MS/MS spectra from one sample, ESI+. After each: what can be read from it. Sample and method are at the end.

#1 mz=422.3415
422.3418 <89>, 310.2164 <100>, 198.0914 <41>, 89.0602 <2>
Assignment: Composition C29H44NO+; not identified further. RT 7.0 min.
Annotated peaks: m/z 198.0914 C13H12NO+ | m/z 310.2164 C21H28NO+ loss of C8H16 | m/z 422.3418 precursor

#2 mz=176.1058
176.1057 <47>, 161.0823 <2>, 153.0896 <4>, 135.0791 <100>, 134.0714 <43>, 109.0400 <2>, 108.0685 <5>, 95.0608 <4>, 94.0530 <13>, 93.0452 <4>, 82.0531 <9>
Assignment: No confident match or formula. RT 7.2 min.

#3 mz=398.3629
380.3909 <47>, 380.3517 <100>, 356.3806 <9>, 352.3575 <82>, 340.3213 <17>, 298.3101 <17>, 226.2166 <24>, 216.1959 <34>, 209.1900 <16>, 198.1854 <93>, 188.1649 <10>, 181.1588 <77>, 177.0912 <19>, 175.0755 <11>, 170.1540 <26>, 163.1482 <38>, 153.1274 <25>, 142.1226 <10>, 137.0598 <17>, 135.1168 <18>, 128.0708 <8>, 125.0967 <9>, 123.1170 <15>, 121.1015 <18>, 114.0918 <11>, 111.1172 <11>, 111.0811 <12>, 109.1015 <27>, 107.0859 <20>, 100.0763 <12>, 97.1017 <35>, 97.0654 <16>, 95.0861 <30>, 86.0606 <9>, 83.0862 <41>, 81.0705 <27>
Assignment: Likely formula C24H47NO3 ([M+H]+, ion C24H48NO3+). RT 6.9 min.
Annotated peaks: m/z 81.0705 C6H9+ | m/z 83.0862 C6H11+ | m/z 86.0606 C4H8NO+ | m/z 95.0861 C7H11+ | m/z 97.0654 C6H9O+ | m/z 97.1017 C7H13+ | m/z 100.0763 C5H10NO+ | m/z 107.0859 C8H11+ | m/z 109.1015 C8H13+ | m/z 111.0811 C7H11O+ | m/z 111.1172 C8H15+ | m/z 114.0918 C6H12NO+ | m/z 121.1015 C9H13+ | m/z 123.1170 C9H15+ | m/z 125.0967 C8H13O+ | m/z 128.0708 C6H10NO2+ | m/z 135.1168 C10H15+ | m/z 137.0598 C8H9O2+ | m/z 142.1226 C8H16NO+ | m/z 153.1274 C10H17O+ | m/z 163.1482 C12H19+ | m/z 170.1540 C10H20NO+ | m/z 181.1588 C12H21O+ | m/z 188.1649 C10H22NO2+ | m/z 198.1854 C12H24NO+ | m/z 209.1900 C14H25O+ loss of C10H23NO2 | m/z 216.1959 C12H26NO2+ loss of C12H22O | m/z 226.2166 C14H28NO+ loss of C10H20O2 | m/z 298.3101 C19H40NO+ loss of C5H8O2 | m/z 340.3213 C21H42NO2+ loss of C3H6O | m/z 352.3575 C23H46NO+ loss of CH2O2 | m/z 380.3517 C24H46NO2+ loss of H2O

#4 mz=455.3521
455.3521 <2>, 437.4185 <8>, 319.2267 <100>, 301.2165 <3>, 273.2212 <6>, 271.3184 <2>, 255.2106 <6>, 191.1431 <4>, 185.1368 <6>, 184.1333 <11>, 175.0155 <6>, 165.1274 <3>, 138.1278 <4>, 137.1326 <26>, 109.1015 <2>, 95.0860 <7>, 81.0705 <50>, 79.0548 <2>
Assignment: Composition C30H47O3+; not identified further. RT 7.3 min.
Annotated peaks: m/z 81.0705 C6H9+ | m/z 95.0860 C7H11+ | m/z 137.1326 C10H17+ | m/z 191.1431 C13H19O+ | m/z 255.2106 C19H27+ | m/z 273.2212 C19H29O+ loss of C11H18O2 | m/z 319.2267 C20H31O3+ loss of C10H16 | m/z 455.3521 precursor

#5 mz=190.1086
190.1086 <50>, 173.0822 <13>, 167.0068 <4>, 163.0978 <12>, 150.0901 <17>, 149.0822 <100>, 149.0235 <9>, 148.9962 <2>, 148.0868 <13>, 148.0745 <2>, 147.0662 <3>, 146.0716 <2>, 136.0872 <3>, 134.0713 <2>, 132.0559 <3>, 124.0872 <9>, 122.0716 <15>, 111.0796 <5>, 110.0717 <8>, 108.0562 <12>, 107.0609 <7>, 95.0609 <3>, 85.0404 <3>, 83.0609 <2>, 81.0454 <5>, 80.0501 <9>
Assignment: Composition C9H12N5+; not identified further. RT 7.5 min.
Annotated peaks: m/z 80.0501 C5H6N+ loss of C4H6N4 | m/z 81.0454 C4H5N2+ loss of C5H7N3 | m/z 107.0609 C6H7N2+ loss of C3H5N3 | m/z 108.0562 C5H6N3+ loss of C4H6N2 | m/z 110.0717 C5H8N3+ loss of C4H4N2 | m/z 122.0716 C6H8N3+ loss of C3H4N2 | m/z 124.0872 C6H10N3+ loss of C3H2N2 | m/z 148.0868 C8H10N3+ loss of CH2N2 | m/z 149.0822 C7H9N4+ loss of C2H3N | m/z 150.0901 C7H10N4+• | m/z 163.0978 C8H11N4+ loss of HCN | m/z 173.0822 C9H9N4+ loss of NH3 | m/z 190.1086 precursor

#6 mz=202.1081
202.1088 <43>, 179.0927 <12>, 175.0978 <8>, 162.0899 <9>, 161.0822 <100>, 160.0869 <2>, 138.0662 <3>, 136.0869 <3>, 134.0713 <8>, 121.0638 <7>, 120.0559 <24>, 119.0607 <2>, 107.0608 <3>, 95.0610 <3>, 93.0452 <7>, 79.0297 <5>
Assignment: Composition C10H12N5+; not identified further. RT 7.4 min.
Annotated peaks: m/z 79.0297 C4H3N2+ loss of C6H9N3 | m/z 93.0452 C5H5N2+ loss of C5H7N3 | m/z 120.0559 C6H6N3+ loss of C4H6N2 | m/z 134.0713 C7H8N3+ loss of C3H4N2 | m/z 161.0822 C8H9N4+ loss of C2H3N | m/z 175.0978 C9H11N4+ loss of HCN | m/z 202.1088 precursor

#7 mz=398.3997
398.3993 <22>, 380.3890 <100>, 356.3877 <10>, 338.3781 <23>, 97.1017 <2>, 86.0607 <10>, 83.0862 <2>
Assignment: Likely formula C25H51NO2 ([M+H]+, ion C25H52NO2+). RT 7.7 min.
Possible structures for C25H51NO2 [M+H]+ (probability): N-(3-hydroxypropyl)docosanamide, CCCCCCCCCCCCCCCCCCCCCC(=O)NCCCO (0.18) | N-(2-hydroxypropyl)docosanamide, CCCCCCCCCCCCCCCCCCCCCC(=O)NCC(C)O (0.08) | something else (0.74)
Annotated peaks: m/z 86.0607 C4H8NO+ | m/z 338.3781 C23H48N+ loss of C2H4O2 | m/z 380.3890 C25H50NO+ loss of H2O | m/z 398.3993 precursor

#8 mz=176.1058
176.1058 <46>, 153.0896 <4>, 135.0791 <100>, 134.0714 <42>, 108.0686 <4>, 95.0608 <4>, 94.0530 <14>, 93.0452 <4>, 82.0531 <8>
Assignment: Not annotated. RT 6.9 min.

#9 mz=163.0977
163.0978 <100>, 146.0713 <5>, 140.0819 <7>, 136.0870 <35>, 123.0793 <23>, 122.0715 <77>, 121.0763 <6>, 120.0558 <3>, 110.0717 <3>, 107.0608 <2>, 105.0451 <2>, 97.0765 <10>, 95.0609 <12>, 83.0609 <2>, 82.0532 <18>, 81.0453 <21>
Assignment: Composition C8H11N4+; not identified further. RT 7.3 min.
Annotated peaks: m/z 81.0453 C4H5N2+ loss of C4H6N2 | m/z 95.0609 C5H7N2+ loss of C3H4N2 | m/z 97.0765 C5H9N2+ loss of C3H2N2 | m/z 121.0763 C7H9N2+ loss of CH2N2 | m/z 122.0715 C6H8N3+ loss of C2H3N | m/z 123.0793 C6H9N3+• | m/z 136.0870 C7H10N3+ loss of HCN | m/z 146.0713 C8H8N3+ loss of NH3 | m/z 163.0978 precursor

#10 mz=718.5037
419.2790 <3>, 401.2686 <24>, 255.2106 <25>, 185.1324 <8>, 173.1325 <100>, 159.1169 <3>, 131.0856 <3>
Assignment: Likely formula C45H64O6 ([M+NH4]+, ion C45H68NO6+). RT 7.2 min.
Possible structures for C45H64O6 [M+NH4]+ (probability): CC(C)c1ccc2c(c1)CCC1C(C)(C(=O)OCC(CO)(CO)COC(=O)C3(C)CCCC4(C)c5ccc(C(C)C)cc5CCC34)CCCC21C (0.47) | CC(C)c1ccc2c(c1)CCC1CC(C)(C(=O)OCC(CO)(CO)COC(=O)C3(C)CCC4(C)c5ccc(C(C)C)cc5CCC4C3)CCC21C (0.10) | CC(C)c1ccc2c(c1)CCC1C(C)C(C(=O)OCC(CO)(CO)COC(=O)C3(C)CCCC4(C)c5ccc(C(C)C)cc5CCC34)CCC21C (0.06) | something else (0.37)
Annotated peaks: m/z 173.1325 C13H17+ | m/z 185.1324 C14H17+ | m/z 255.2106 C19H27+ | m/z 401.2686 C25H37O4+

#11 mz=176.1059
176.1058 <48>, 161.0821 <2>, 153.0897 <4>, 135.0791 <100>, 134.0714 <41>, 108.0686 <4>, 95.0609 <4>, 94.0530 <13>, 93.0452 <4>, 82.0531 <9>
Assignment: No annotation. RT 7.6 min.

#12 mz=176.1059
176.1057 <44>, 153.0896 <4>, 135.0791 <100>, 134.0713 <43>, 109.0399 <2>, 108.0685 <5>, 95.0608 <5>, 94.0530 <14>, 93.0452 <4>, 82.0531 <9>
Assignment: Unknown. RT 7.5 min.

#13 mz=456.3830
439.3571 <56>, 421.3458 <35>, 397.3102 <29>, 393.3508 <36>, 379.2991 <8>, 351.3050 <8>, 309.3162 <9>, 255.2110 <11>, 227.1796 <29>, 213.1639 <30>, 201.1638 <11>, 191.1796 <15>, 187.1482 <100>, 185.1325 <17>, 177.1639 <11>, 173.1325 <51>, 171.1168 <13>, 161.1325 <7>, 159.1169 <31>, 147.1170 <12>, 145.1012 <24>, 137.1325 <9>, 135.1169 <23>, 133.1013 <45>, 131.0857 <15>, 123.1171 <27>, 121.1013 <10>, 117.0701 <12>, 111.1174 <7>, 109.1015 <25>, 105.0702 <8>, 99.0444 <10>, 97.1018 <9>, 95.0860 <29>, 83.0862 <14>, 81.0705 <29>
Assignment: Unknown. RT 7.0 min.

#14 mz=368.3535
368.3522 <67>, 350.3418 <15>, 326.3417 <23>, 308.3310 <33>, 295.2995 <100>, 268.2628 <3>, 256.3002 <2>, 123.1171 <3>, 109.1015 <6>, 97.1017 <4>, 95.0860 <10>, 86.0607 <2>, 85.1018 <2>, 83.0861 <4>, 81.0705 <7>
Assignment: Best ion formula, uncertain: C23H46NO2+. RT 6.9 min.
Annotated peaks: m/z 81.0705 C6H9+ | m/z 83.0861 C6H11+ | m/z 95.0860 C7H11+ | m/z 109.1015 C8H13+ | m/z 295.2995 C20H39O+ loss of C3H7NO | m/z 308.3310 C21H42N+ loss of C2H4O2 | m/z 326.3417 C21H44NO+ loss of C2H2O | m/z 350.3418 C23H44NO+ loss of H2O | m/z 368.3522 precursor

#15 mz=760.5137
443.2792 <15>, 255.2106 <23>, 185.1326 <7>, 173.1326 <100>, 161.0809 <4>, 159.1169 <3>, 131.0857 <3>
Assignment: Unknown. RT 7.5 min.

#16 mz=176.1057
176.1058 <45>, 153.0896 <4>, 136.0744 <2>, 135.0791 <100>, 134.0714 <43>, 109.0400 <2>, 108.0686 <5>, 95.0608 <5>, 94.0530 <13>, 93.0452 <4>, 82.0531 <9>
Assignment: Not annotated. RT 6.8 min.

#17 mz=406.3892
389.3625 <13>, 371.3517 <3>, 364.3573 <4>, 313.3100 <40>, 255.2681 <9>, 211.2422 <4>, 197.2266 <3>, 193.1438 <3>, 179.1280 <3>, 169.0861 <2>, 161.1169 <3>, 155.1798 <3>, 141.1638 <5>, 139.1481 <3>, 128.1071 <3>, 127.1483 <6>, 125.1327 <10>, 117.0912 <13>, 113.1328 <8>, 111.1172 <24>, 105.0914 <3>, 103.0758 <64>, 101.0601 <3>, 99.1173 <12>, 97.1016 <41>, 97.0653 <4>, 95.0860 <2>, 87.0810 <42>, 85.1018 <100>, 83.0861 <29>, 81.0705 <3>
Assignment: Likely formula C23H48O4 ([M+NH4]+, ion C23H52NO4+). RT 7.1 min.
Possible structures for C23H48O4 [M+NH4]+ (probability): CCCCCCCCCCCCCCOCC(C)OCC(C)OCC(C)O (0.22) | 2-[2-(2-tetradecoxypropoxy)propoxy]propan-1-ol, CCCCCCCCCCCCCCOC(C)COC(C)COC(C)CO (0.03) | something else (0.75)
Annotated peaks: m/z 83.0861 C6H11+ | m/z 85.1018 C6H13+ | m/z 87.0810 C5H11O+ | m/z 97.0653 C6H9O+ | m/z 97.1016 C7H13+ | m/z 99.1173 C7H15+ | m/z 103.0758 C5H11O2+ | m/z 111.1172 C8H15+ | m/z 113.1328 C8H17+ | m/z 117.0912 C6H13O2+ | m/z 125.1327 C9H17+ | m/z 127.1483 C9H19+ | m/z 141.1638 C10H21+ | m/z 313.3100 C20H41O2+ loss of C3H11NO2 | m/z 389.3625 C23H49O4+ loss of NH3

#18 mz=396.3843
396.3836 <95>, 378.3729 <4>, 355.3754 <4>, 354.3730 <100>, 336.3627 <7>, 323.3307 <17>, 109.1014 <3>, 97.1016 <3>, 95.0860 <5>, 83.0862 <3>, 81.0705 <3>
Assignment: Likely formula C25H49NO2 ([M+H]+, ion C25H50NO2+). RT 7.5 min.
Annotated peaks: m/z 95.0860 C7H11+ | m/z 323.3307 C22H43O+ loss of C3H7NO | m/z 336.3627 C23H46N+ loss of C2H4O2 | m/z 354.3730 C23H48NO+ loss of C2H2O | m/z 396.3836 precursor

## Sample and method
Mass spectrometer: Q Exactive
Study design: The design appears to include several culture groups (coded 1, 2 and C) with blanks and a pooled QC.
Run type: blank
Dataset: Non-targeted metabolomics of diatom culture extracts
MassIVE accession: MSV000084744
